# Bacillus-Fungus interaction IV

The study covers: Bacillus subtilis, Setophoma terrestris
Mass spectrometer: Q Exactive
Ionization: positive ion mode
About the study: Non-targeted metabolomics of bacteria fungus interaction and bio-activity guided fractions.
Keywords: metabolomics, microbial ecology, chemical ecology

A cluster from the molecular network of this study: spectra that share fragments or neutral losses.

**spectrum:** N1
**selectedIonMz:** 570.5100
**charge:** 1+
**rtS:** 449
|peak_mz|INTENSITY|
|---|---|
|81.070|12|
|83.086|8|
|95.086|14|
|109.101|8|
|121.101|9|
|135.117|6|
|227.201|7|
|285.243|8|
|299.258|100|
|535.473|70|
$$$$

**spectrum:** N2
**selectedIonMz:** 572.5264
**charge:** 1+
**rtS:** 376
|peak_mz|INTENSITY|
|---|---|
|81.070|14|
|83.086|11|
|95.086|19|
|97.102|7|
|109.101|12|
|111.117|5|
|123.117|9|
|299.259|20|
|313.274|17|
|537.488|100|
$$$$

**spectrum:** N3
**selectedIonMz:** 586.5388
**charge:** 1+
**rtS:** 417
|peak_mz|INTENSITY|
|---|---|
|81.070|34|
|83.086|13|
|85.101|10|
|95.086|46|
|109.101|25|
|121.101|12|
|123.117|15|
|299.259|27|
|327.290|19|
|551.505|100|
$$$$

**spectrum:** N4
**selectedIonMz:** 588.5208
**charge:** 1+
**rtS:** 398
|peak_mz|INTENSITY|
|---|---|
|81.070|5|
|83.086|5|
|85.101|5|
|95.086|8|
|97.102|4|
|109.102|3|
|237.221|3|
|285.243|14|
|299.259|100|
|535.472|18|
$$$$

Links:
N1 to N2: +2.016, +H2
N2 to N3: +14.012, +CH2
N1 to N4: +18.011, +H2O

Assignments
N2: Ion formula probably C34H70NO5+.
N1: Level 3: DG 15:0_16:1 | C34H64O5 | [M+NH4]+.
N3: DG 15:0_17:0, C35H68O5, [M+NH4]+; diacylglycerol by its class-specific fragments. Branching and the place of the chain on the backbone are not determined.
N4: Likely formula C34H66O6 ([M+NH4]+, ion C34H70NO6+).
